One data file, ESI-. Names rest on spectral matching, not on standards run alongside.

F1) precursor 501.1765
DOMINANT, >60%: 455.171 [C25H27O8- (loss of CH2O2)]. MAJOR, 25-60%: 367.191 [C23H27O4- (loss of C3H2O6)]; 411.181 [C24H27O6- (loss of C2H2O4)]. MINOR, 5-25%: 117.019 [C4H5O4-]; 267.175; 311.165 [C20H23O3- (loss of C6H6O7)]; 355.154. TRACE, <5%: 74.023; 81.009; 87.009; 135.082; 147.082; 173.060; 176.997; 189.129; 224.060; 271.339; 333.971; 482.865.
Annotation: Tentative: Dehydroaustinol (C25H28O8, [M+HCOO]-), C=C1C2(C=CC(=O)OC2(C)C)CCC2(C)C13OC14C(=O)OC(C)(C(=C)C12C(=O)OC4C)C3O, or a close isomer. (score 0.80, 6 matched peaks).

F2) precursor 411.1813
DOMINANT, >60%: 411.182 [C24H27O6- (precursor)]. MAJOR, 25-60%: 367.192 [C23H27O4- (loss of CO2)]. MINOR, 5-25%: 323.202 [C22H27O2- (loss of C2O4)]. TRACE, <5%: 87.009 [C3H3O3-]; 135.082; 151.077; 161.097 [C11H13O-]; 165.056; 189.129; 235.114; 263.145; 265.160 [C19H21O- (loss of C5H6O5)]; 267.176; 271.171 [C18H23O2- (loss of C6H4O4)]; 290.168; 293.155; 295.208; 305.191 [C22H25O- (loss of C2H2O5)]; 309.150 [C20H21O3- (loss of C4H6O3)]; 311.166; 325.181; 349.181.
Annotation: Ion formula C24H27O6-; adduct and structure open. Estimated probability 1.00.

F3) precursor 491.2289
DOMINANT, >60%: 491.231 [C26H35O9- (precursor)]. MAJOR, 25-60%: 87.009 [C3H3O3-]. TRACE, <5%: 301.181 [C19H25O3- (loss of C7H10O6)]; 329.176 [C20H25O4- (loss of C6H10O5)]; 343.193 [C21H27O4- (loss of C5H8O5)]; 371.186 [C22H27O5- (loss of C4H8O4)]; 389.198 [C22H29O6- (loss of C4H6O3)]; 403.213 [C23H31O6- (loss of C3H4O3)]; 473.218 [C26H33O8- (loss of H2O)].
Annotation: Ion formula C26H35O9-; adduct and structure open. Estimated probability 1.00.

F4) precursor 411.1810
DOMINANT, >60%: 411.182 [C24H27O6- (precursor)]. MAJOR, 25-60%: 367.192 [C23H27O4- (loss of CO2)]. MINOR, 5-25%: 323.202 [C22H27O2- (loss of C2O4)]. TRACE, <5%: 87.009 [C3H3O3-]; 135.082; 151.077; 161.097 [C11H13O-]; 265.159 [C19H21O- (loss of C5H6O5)]; 267.176; 271.171 [C18H23O2- (loss of C6H4O4)]; 295.207; 305.191 [C22H25O- (loss of C2H2O5)]; 309.150 [C20H21O3- (loss of C4H6O3)]; 311.165; 349.181.
Annotation: Ion formula C24H27O6-; adduct and structure open. Estimated probability 1.00.

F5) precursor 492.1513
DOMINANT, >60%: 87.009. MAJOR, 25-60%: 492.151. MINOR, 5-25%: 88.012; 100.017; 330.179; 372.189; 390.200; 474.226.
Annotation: Unknown.

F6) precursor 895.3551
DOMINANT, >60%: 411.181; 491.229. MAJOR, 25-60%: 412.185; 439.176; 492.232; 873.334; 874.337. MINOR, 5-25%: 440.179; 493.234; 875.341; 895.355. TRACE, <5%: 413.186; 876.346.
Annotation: No confident match or formula.

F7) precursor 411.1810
DOMINANT, >60%: 367.191 [C23H27O4- (loss of CO2)]; 411.182 [C24H27O6- (precursor)]. MINOR, 5-25%: 87.009 [C3H3O3-]; 113.025 [C5H5O3-]; 135.082 [C9H11O-]; 151.077 [C9H11O2-]; 161.097 [C11H13O-]; 235.112 [C17H15O- (loss of C7H12O5)]; 265.159 [C19H21O- (loss of C5H6O5)]; 271.171 [C18H23O2- (loss of C6H4O4)]; 305.191 [C22H25O- (loss of C2H2O5)]; 309.149 [C20H21O3- (loss of C4H6O3)]; 323.202 [C22H27O2- (loss of C2O4)].
Annotation: Ion formula C24H27O6-; adduct and structure open. Estimated probability 1.00.

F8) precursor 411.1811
DOMINANT, >60%: 411.181 [C24H27O6- (precursor)]. MAJOR, 25-60%: 367.191 [C23H27O4- (loss of CO2)]. MINOR, 5-25%: 323.202 [C22H27O2- (loss of C2O4)]. TRACE, <5%: 87.009 [C3H3O3-]; 113.024; 135.081; 151.076 [C9H11O2-]; 161.097 [C11H13O-]; 189.128; 235.113; 263.145; 265.159 [C19H21O- (loss of C5H6O5)]; 267.175; 271.170 [C18H23O2- (loss of C6H4O4)]; 275.144; 293.155; 295.207; 305.191 [C22H25O- (loss of C2H2O5)]; 309.150 [C20H21O3- (loss of C4H6O3)]; 311.166; 349.182; 393.170.
Annotation: Ion formula C24H27O6-; adduct and structure open. Estimated probability 1.00.

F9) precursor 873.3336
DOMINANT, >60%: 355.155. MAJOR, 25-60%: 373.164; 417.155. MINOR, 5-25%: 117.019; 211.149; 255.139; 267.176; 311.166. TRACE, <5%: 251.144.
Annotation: No annotation.

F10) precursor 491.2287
DOMINANT, >60%: 491.228 [C26H35O9- (precursor)]. MAJOR, 25-60%: 87.009 [C3H3O3-]. MINOR, 5-25%: 329.176 [C20H25O4- (loss of C6H10O5)]; 371.187 [C22H27O5- (loss of C4H8O4)]; 389.198 [C22H29O6- (loss of C4H6O3)]. TRACE, <5%: 100.017; 473.219 [C26H33O8- (loss of H2O)].
Annotation: Ion formula C26H35O9-; adduct and structure open. Estimated probability 1.00.

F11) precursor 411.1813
DOMINANT, >60%: 411.182 [C24H27O6- (precursor)]. MINOR, 5-25%: 352.168 [C22H24O4-•]. TRACE, <5%: 113.025 [C5H5O3-]; 159.082 [C11H11O-]; 167.072 [C9H11O3-]; 273.113 [C16H17O4- (loss of C8H10O2)]; 309.113 [C19H17O4- (loss of C5H10O2)]; 321.113 [C20H17O4- (loss of C4H10O2)]; 323.093 [C19H15O5- (loss of C5H12O)]; 325.182 [C21H25O3- (loss of C3H2O3)]; 337.108 [C20H17O5- (loss of C4H10O)]; 337.146; 338.117 [C20H18O5-•]; 351.160 [C22H23O4- (loss of C2H4O2)]; 365.176 [C23H25O4- (loss of CH2O2)]; 367.193; 369.171 [C22H25O5- (loss of C2H2O)]; 393.171 [C24H25O5- (loss of H2O)]; 396.158 [C23H24O6-•].
Annotation: Ion formula C24H27O6-; adduct and structure open. Estimated probability 1.00.

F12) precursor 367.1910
DOMINANT, >60%: 367.191 [C23H27O4- (precursor)]. MINOR, 5-25%: 305.191 [C22H25O- (loss of CH2O3)]; 323.202 [C22H27O2- (loss of CO2)]. TRACE, <5%: 87.009 [C3H3O3-]; 135.081 [C9H11O-]; 151.076 [C9H11O2-]; 161.097 [C11H13O-]; 189.128 [C13H17O- (loss of C10H10O3)]; 235.113 [C17H15O- (loss of C6H12O3)]; 263.145 [C19H19O- (loss of C4H8O3)]; 265.160 [C19H21O- (loss of C4H6O3)]; 267.176 [C19H23O- (loss of C4H4O3)]; 271.171 [C18H23O2- (loss of C5H4O2)]; 281.155 [C19H21O2- (loss of C4H6O2)]; 290.168 [C21H22O-•]; 293.155 [C20H21O2- (loss of C3H6O2)]; 294.127 [C19H18O3-•]; 295.207 [C21H27O- (loss of C2O3)]; 308.178 [C21H24O2-•]; 309.150 [C20H21O3- (loss of C3H6O)]; 339.197 [C22H27O3- (loss of CO)]; 349.180.
Annotation: Ion formula C23H27O4-; adduct and structure open. Estimated probability 0.99.

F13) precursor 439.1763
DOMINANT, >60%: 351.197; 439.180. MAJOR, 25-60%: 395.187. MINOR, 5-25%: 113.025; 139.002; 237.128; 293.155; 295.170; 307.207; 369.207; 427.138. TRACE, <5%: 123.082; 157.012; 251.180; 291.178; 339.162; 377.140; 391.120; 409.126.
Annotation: No annotation.

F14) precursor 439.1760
DOMINANT, >60%: 351.197 [C23H27O3- (loss of C2O4)]. MAJOR, 25-60%: 293.155 [C20H21O2- (loss of C5H6O5)]; 369.207; 395.187 [C24H27O5- (loss of CO2)]. MINOR, 5-25%: 113.024 [C5H5O3-]; 123.082 [C8H11O-]; 139.001; 157.012; 237.129 [C17H17O-]; 295.168; 307.206 [C22H27O- (loss of C3O6)]; 377.137; 409.126; 439.182.
Annotation: Ion formula C25H27O7-; adduct and structure open. Estimated probability 0.98.

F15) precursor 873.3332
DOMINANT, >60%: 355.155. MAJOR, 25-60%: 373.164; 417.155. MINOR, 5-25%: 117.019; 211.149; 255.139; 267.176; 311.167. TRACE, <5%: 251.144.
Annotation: No confident match or formula.

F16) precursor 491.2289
DOMINANT, >60%: 491.227 [C26H35O9- (precursor)]. MINOR, 5-25%: 87.009 [C3H3O3-]. TRACE, <5%: 301.181 [C19H25O3- (loss of C7H10O6)]; 329.176 [C20H25O4- (loss of C6H10O5)]; 343.191 [C21H27O4- (loss of C5H8O5)]; 361.204; 371.187 [C22H27O5- (loss of C4H8O4)]; 389.197 [C22H29O6- (loss of C4H6O3)]; 403.213 [C23H31O6- (loss of C3H4O3)]; 431.210; 473.219 [C26H33O8- (loss of H2O)].
Annotation: Ion formula C26H35O9-; adduct and structure open. Estimated probability 1.00.

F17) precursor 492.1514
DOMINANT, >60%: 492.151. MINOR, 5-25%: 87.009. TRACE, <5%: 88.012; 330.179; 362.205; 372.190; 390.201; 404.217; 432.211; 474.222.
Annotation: No annotation.

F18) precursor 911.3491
DOMINANT, >60%: 455.172 [C25H27O8-]. MAJOR, 25-60%: 411.181 [C24H27O6-]. MINOR, 5-25%: 355.156 [C21H23O5-]; 367.192 [C23H27O4-]; 911.356 [C50H55O16- (precursor)]. TRACE, <5%: 117.019; 267.174; 311.166 [C20H23O3-].
Annotation: Ion formula C50H55O16-; adduct and structure open. Estimated probability 0.93.

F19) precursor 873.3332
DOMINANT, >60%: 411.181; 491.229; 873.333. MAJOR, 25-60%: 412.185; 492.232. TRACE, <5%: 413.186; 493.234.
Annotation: No annotation.

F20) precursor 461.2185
DOMINANT, >60%: 461.218 [C25H33O8- (precursor)]. MINOR, 5-25%: 87.009 [C3H3O3-]; 401.197 [C23H29O6- (loss of C2H4O2)]. TRACE, <5%: 59.014 [C2H3O2-]; 315.160 [C19H23O4- (loss of C6H10O4)]; 343.155 [C20H23O5- (loss of C5H10O3)]; 373.201 [C22H29O5- (loss of C3H4O3)].
Annotation: Best ion formula, uncertain: C25H33O8-. Estimated probability 0.85.

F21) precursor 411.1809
DOMINANT, >60%: 411.181 [C24H27O6- (precursor)]. MINOR, 5-25%: 113.025 [C5H5O3-]; 167.071 [C9H11O3-]; 309.114 [C19H17O4- (loss of C5H10O2)]; 337.107 [C20H17O5- (loss of C4H10O)]; 337.145 [C21H21O4- (loss of C3H6O2)]; 351.160 [C22H23O4- (loss of C2H4O2)]; 352.168 [C22H24O4-•]. TRACE, <5%: 123.045 [C7H7O2-]; 159.082 [C11H11O-]; 293.118 [C19H17O3- (loss of C5H10O3)]; 295.098 [C18H15O4- (loss of C6H12O2)]; 309.150 [C20H21O3- (loss of C4H6O3)]; 319.097; 320.106 [C20H16O4-•]; 321.113 [C20H17O4- (loss of C4H10O2)]; 323.092 [C19H15O5- (loss of C5H12O)]; 325.181 [C21H25O3- (loss of C3H2O3)]; 338.116 [C20H18O5-•]; 365.176 [C23H25O4- (loss of CH2O2)]; 367.194; 369.171 [C22H25O5- (loss of C2H2O)].
Annotation: Ion formula C24H27O6-; adduct and structure open. Estimated probability 1.00.

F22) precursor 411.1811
DOMINANT, >60%: 411.181 [C24H27O6- (precursor)]. MINOR, 5-25%: 352.168 [C22H24O4-•]. TRACE, <5%: 113.025 [C5H5O3-]; 159.082 [C11H11O-]; 167.071 [C9H11O3-]; 217.124 [C14H17O2- (loss of C10H10O4)]; 309.113 [C19H17O4- (loss of C5H10O2)]; 321.114 [C20H17O4- (loss of C4H10O2)]; 323.093 [C19H15O5- (loss of C5H12O)]; 325.181 [C21H25O3- (loss of C3H2O3)]; 337.107 [C20H17O5- (loss of C4H10O)]; 337.146 [C21H21O4- (loss of C3H6O2)]; 338.116 [C20H18O5-•]; 351.160 [C22H23O4- (loss of C2H4O2)]; 365.176 [C23H25O4- (loss of CH2O2)]; 367.194; 369.171 [C22H25O5- (loss of C2H2O)]; 393.171 [C24H25O5- (loss of H2O)]; 396.158 [C23H24O6-•].
Annotation: Ion formula C24H27O6-; adduct and structure open. Estimated probability 1.00.

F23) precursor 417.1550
DOMINANT, >60%: 355.155 [C21H23O5- (loss of CH2O3)]. MAJOR, 25-60%: 73.029 [C3H5O2-]; 117.019 [C4H5O4-]; 149.061 [C9H9O2-]; 205.087 [C12H13O3-]; 229.160 [C16H21O- (loss of C6H4O7)]; 255.139 [C17H19O2- (loss of C5H6O6)]; 417.155 [C22H25O8- (precursor)].
Annotation: Ion formula C22H25O8-; adduct and structure open. Estimated probability 0.98.

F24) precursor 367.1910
DOMINANT, >60%: 367.191 [C23H27O4- (precursor)]. MINOR, 5-25%: 87.009 [C3H3O3-]; 161.097 [C11H13O-]; 235.113 [C17H15O- (loss of C6H12O3)]; 265.160 [C19H21O- (loss of C4H6O3)]; 293.118 [C19H17O3- (loss of C4H10O)]; 293.155 [C20H21O2- (loss of C3H6O2)]; 305.191 [C22H25O- (loss of CH2O3)]; 308.178 [C21H24O2-•]; 309.149 [C20H21O3- (loss of C3H6O)]; 323.202 [C22H27O2- (loss of CO2)]. TRACE, <5%: 121.066 [C8H9O-]; 135.082 [C9H11O-]; 147.082 [C10H11O-]; 151.076 [C9H11O2-]; 173.061 [C11H9O2- (loss of C12H18O2)]; 189.129 [C13H17O- (loss of C10H10O3)]; 249.129 [C18H17O- (loss of C5H10O3)]; 265.123 [C18H17O2- (loss of C5H10O2)]; 271.171 [C18H23O2- (loss of C5H4O2)]; 295.207 [C21H27O- (loss of C2O3)]; 307.170 [C21H23O2- (loss of C2H4O2)].
Annotation: Ion formula C23H27O4-; adduct and structure open. Estimated probability 0.99.

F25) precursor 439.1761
DOMINANT, >60%: 411.181 [C24H27O6- (loss of CO)]. MAJOR, 25-60%: 412.185; 439.176 [C25H27O7- (precursor)]. TRACE, <5%: 413.186.
Annotation: Likely formula C25H28O7 ([M-H]-, ion C25H27O7-). Class: Flavonoids. Estimated probability 0.91.
